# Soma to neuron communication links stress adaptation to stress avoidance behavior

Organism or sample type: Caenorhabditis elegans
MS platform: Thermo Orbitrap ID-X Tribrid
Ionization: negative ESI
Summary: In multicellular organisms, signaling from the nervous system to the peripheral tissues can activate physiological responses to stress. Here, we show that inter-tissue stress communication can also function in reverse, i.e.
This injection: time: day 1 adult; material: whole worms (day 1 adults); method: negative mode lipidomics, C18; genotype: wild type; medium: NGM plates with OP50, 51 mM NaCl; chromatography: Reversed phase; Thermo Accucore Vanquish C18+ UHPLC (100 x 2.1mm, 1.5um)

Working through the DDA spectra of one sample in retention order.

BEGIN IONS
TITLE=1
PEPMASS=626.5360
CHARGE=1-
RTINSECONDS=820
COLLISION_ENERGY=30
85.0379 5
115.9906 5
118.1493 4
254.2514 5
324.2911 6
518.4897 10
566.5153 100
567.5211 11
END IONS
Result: Likely formula C35H69NO4 ([M+CH3COO]-, ion C37H72NO6-). (p = 0.97).
Peak assignments: 566.5153 C35H68NO4- loss of C2H4O2 | 324.2911 C20H38NO2-

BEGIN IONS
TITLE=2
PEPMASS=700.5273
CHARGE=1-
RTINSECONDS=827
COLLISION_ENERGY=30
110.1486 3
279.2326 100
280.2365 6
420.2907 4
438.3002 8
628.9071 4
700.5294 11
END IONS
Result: Likely formula C39H76NO7P ([M-H]-, ion C39H75NO7P-). Class: Glycerophospholipids. (p = 1.00).
Peak assignments: 700.5294 precursor | 279.2326 C18H31O2-

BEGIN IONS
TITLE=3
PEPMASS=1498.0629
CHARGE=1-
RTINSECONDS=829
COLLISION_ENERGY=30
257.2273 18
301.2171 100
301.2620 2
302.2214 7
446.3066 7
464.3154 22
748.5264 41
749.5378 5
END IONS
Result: Composition C86H151N2O14P2-; not identified further. Class: Glycerophospholipids. This ion alone may not settle the call. (p = 0.93).
Peak assignments: 446.3066 C30H40NO2- | 257.2273 C19H29-

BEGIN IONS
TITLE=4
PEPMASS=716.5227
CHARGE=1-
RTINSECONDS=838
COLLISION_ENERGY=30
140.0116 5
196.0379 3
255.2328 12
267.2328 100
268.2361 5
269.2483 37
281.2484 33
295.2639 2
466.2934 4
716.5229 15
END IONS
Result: Fragments are those of a phosphatidylethanolamine. Mass fits PE 17:0_17:1, C39H76NO8P, as [M-H]-.
Peak assignments: 716.5229 precursor | 466.2934 C22H45NO7P- | 281.2484 C18H33O2- | 269.2483 C17H33O2- | 267.2328 C17H31O2- | 255.2328 C16H31O2- | 140.0116 C2H7NO4P-

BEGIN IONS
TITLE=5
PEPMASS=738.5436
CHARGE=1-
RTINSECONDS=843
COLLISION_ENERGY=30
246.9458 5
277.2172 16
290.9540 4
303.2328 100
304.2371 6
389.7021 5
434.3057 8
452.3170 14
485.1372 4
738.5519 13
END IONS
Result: Likely formula C42H78NO7P ([M-H]-, ion C42H77NO7P-). Class: Glycerophospholipids. (p = 0.98).
Peak assignments: 738.5519 precursor | 303.2328 C20H31O2- | 277.2172 C18H29O2-

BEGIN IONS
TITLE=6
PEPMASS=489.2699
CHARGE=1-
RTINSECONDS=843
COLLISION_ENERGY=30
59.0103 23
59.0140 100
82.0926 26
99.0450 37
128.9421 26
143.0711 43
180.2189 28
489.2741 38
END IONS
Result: Composition C24H41O10-; not identified further. This ion alone may not settle the call. (p = 0.91).
Peak assignments: 489.2741 precursor | 143.0711 C7H11O3- | 99.0450 C5H7O2- | 59.0140 C2H3O2-

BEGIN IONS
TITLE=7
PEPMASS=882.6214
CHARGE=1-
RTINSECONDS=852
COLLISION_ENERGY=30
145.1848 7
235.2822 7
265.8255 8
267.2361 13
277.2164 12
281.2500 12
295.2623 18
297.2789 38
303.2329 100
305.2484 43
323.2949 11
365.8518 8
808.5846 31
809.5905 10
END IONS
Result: Head-group and chain ions give phosphatidylcholine: PC 19:0_20:4, C47H86NO8P, [M+CH3COO]-.
Peak assignments: 808.5846 C46H83NO8P- loss of C3H6O2 | 323.2949 C21H39O2- | 305.2484 C20H33O2- | 303.2329 C20H31O2- | 297.2789 C19H37O2- | 277.2164 C18H29O2-

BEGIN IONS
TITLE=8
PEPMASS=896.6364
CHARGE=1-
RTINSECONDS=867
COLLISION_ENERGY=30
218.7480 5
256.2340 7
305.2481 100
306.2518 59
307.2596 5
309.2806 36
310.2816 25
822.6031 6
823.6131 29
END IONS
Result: [M+CH3COO]- of PC 20:1_20:3, C48H88NO8P (rule-based lipid annotation).
Peak assignments: 822.6031 C47H85NO8P- loss of C3H6O2 | 309.2806 C20H37O2- | 305.2481 C20H33O2-

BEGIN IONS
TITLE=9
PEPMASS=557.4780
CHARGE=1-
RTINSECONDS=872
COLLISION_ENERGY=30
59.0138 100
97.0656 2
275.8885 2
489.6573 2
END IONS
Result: Ion formula probably C33H65O6-. (p = 0.90).
Peak assignments: 59.0138 C2H3O2-

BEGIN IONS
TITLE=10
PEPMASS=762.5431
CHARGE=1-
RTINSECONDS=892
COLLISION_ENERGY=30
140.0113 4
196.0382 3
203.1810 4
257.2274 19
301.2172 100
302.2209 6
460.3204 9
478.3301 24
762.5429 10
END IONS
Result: Composition C44H77NO7P-; not identified further. Class: Glycerophospholipids. (p = 0.99).
Peak assignments: 762.5429 precursor | 478.3301 C24H49NO6P- | 460.3204 C24H47NO5P- | 301.2172 C20H29O2- | 257.2274 C19H29- | 140.0113 C2H7NO4P-

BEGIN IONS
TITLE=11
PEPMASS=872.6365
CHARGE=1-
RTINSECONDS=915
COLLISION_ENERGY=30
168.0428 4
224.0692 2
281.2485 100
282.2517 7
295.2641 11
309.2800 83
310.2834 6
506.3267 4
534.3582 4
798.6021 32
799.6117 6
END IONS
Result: phosphatidylcholine; PC 18:1_20:1; C46H88NO8P; [M+CH3COO]-.
Peak assignments: 798.6021 C45H85NO8P- loss of C3H6O2 | 309.2800 C20H37O2- | 295.2641 C19H35O2- | 281.2485 C18H33O2- | 168.0428 C4H11NO4P-

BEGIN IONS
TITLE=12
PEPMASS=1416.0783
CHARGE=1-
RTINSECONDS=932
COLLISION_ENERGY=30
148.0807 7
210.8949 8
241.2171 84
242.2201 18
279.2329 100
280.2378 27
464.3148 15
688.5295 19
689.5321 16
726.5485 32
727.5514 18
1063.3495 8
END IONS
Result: Unknown.

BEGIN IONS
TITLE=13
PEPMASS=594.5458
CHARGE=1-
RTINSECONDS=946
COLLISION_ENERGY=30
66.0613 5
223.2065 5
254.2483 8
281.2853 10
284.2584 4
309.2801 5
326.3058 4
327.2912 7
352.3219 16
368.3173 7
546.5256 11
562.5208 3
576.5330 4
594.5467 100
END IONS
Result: Composition C37H72NO4-; not identified further. (p = 1.00).
Peak assignments: 594.5467 precursor | 562.5208 C36H68NO3- loss of CH4O | 546.5256 C36H68NO2- loss of CH4O2 | 368.3173 C22H42NO3- | 352.3219 C22H42NO2- | 327.2912 C20H39O3- | 326.3058 C20H40NO2- | 309.2801 C20H37O2- | 281.2853 C19H37O- | 254.2483 C16H32NO- | 223.2065 C15H27O-

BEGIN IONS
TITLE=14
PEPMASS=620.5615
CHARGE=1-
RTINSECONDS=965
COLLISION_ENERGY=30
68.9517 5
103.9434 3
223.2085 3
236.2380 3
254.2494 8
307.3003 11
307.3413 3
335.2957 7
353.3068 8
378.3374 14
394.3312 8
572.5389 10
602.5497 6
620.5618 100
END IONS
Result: Lipid Cer 39:2;O3 (C39H75NO4, [M-H]-); chains and positions are not fixed. (p = 0.91).
Peak assignments: 620.5618 precursor | 602.5497 C39H72NO3- loss of H2O | 378.3374 C24H44NO2- | 353.3068 C22H41O3- | 335.2957 C22H39O2- | 307.3003 C21H39O- | 254.2494 C16H32NO- | 236.2380 C16H30N-

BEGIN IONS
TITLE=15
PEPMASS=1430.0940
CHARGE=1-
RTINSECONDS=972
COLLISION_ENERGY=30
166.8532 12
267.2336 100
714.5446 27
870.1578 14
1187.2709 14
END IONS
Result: Composition C80H155N2O14P2-; not identified further. This ion alone may not settle the call. (p = 0.93).
Peak assignments: 267.2336 C17H31O2-

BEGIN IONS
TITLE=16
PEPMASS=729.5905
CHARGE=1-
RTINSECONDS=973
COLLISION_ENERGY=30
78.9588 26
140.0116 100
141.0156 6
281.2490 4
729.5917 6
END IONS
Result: Composition C41H82N2O6P-; not identified further. Class: Organic phosphoric acids and derivatives. (p = 0.98).
Peak assignments: 729.5917 precursor | 140.0116 C2H7NO4P- | 78.9588 O3P-

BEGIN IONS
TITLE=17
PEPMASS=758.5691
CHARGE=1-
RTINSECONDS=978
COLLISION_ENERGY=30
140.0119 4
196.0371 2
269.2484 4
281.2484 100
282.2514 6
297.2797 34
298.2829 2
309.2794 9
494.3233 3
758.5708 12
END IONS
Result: PE 18:1_19:0, C42H82NO8P, [M-H]-; phosphatidylethanolamine by its class-specific fragments. Double-bond positions are not determined.
Peak assignments: 758.5708 precursor | 309.2794 C20H37O2- | 297.2797 C19H37O2- | 281.2484 C18H33O2- | 140.0119 C2H7NO4P-

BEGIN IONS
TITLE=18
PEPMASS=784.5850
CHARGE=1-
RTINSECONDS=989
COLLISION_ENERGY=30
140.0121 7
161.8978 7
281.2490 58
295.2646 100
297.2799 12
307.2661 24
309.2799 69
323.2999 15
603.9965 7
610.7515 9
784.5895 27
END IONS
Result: [M-H]- of PE 19:1_20:1, C44H84NO8P (rule-based lipid annotation).
Peak assignments: 784.5895 precursor | 309.2799 C20H37O2- | 297.2799 C19H37O2- | 295.2646 C19H35O2- | 281.2490 C18H33O2- | 140.0121 C2H7NO4P-

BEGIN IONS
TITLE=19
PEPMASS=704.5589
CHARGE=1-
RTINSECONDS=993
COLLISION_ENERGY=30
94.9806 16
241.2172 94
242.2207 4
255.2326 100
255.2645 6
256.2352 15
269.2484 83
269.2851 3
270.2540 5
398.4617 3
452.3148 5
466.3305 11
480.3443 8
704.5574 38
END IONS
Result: Likely formula C39H80NO7P ([M-H]-, ion C39H79NO7P-). Class: Glycerophospholipids. (p = 0.96).
Peak assignments: 704.5574 precursor | 466.3305 C23H49NO6P- | 452.3148 C22H47NO6P- | 269.2484 C17H33O2- | 255.2326 C16H31O2- | 241.2172 C15H29O2-

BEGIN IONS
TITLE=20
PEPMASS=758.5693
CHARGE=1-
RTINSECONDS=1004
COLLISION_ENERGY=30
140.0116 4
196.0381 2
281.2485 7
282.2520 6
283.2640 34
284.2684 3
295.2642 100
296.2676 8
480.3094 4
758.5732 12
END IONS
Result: Lipid: PE 18:0_19:1 (C42H82NO8P, [M-H]-).
Peak assignments: 758.5732 precursor | 295.2642 C19H35O2- | 283.2640 C18H35O2- | 281.2485 C18H33O2-

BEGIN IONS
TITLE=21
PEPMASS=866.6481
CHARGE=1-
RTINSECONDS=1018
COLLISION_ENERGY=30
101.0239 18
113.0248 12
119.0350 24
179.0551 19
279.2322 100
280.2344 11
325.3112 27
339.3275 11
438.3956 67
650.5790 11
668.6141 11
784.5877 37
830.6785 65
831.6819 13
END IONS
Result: Lipid HexCer 41:0;O4 (C47H93NO10, [M+Cl]-); chains and positions are not fixed. (p = 0.91).
Peak assignments: 784.5877 C45H83ClNO7- loss of C2H10O3 | 438.3956 C27H52NO3- | 339.3275 C22H43O2- | 325.3112 C21H41O2- | 279.2322 C18H31O2- | 179.0551 C6H11O6- | 119.0350 C4H7O4- | 113.0248 C5H5O3- | 101.0239 C4H5O3-

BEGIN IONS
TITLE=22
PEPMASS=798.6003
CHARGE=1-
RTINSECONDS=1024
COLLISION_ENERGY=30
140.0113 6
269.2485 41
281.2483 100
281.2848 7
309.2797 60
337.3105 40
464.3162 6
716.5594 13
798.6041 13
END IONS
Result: Lipid: PE 40:2 (C45H86NO8P, [M-H]-).
Peak assignments: 798.6041 precursor | 716.5594 C40H79NO7P- loss of C5H6O | 337.3105 C22H41O2- | 309.2797 C20H37O2- | 281.2848 C19H37O- | 281.2483 C18H33O2- | 269.2485 C17H33O2- | 140.0113 C2H7NO4P-

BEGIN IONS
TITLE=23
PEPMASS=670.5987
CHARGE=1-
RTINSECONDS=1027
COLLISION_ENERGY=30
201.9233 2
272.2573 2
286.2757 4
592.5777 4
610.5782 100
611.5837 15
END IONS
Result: Composition C40H80NO6-; not identified further. (p = 0.91).
Peak assignments: 610.5782 C38H76NO4- loss of C2H4O2

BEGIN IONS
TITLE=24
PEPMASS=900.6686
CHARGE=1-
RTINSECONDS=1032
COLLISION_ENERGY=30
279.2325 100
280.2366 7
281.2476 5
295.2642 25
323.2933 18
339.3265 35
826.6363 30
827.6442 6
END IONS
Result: [M+CH3COO]- of PC 18:2_22:0, C48H92NO8P (rule-based lipid annotation).
Peak assignments: 339.3265 C22H43O2- | 295.2642 C19H35O2- | 281.2476 C18H33O2- | 279.2325 C18H31O2-

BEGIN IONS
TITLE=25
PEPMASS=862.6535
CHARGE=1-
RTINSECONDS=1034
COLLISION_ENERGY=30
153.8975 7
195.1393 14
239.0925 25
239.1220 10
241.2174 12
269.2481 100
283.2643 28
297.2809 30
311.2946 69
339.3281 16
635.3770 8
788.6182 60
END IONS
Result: phosphatidylcholine; PC 37:0; C45H90NO8P; [M+CH3COO]-.
Peak assignments: 788.6182 C44H87NO8P- loss of C3H6O2 | 311.2946 C20H39O2- | 283.2643 C18H35O2- | 269.2481 C17H33O2- | 241.2174 C15H29O2- | 239.0925 C12H15O5- | 195.1393 C12H19O2-

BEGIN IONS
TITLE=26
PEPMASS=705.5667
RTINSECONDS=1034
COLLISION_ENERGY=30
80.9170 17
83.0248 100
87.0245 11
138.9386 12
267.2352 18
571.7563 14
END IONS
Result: Unassigned.

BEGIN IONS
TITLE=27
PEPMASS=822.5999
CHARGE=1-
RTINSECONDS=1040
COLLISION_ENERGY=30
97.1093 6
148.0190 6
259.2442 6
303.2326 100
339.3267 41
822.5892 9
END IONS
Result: Likely formula C47H86NO8P ([M-H]-, ion C47H85NO8P-). (p = 0.99).
Peak assignments: 339.3267 C22H43O2- | 303.2326 C20H31O2-

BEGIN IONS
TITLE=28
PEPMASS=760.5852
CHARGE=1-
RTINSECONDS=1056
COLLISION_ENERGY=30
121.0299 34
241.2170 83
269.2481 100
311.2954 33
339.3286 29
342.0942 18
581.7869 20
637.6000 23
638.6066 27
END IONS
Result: Lipid PE 37:0 (C42H84NO8P, [M-H]-); chains and positions are not fixed. (p = 0.91).
Peak assignments: 311.2954 C20H39O2- | 269.2481 C17H33O2- | 241.2170 C15H29O2- | 121.0299 C7H5O2-

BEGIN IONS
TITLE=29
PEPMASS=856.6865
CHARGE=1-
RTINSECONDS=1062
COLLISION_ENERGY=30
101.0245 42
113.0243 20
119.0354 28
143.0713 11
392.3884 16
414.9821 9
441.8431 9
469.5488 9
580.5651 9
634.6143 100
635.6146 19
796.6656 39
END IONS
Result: Likely formula C47H91NO8 ([M+CH3COO]-, ion C49H94NO10-). Class: Sphingolipids. (p = 0.95).
Peak assignments: 796.6656 C47H90NO8- loss of C2H4O2 | 634.6143 C41H80NO3- | 143.0713 C7H11O3- | 119.0354 C4H7O4- | 113.0243 C5H5O3- | 101.0245 C4H5O3-

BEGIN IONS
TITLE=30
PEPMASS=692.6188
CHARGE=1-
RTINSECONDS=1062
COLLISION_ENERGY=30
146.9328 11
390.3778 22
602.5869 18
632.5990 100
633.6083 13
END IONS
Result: Composition C43H82NO5-; not identified further. (p = 0.99).
Peak assignments: 632.5990 C41H78NO3- loss of C2H4O2 | 602.5869 C40H76NO2- loss of C3H6O3
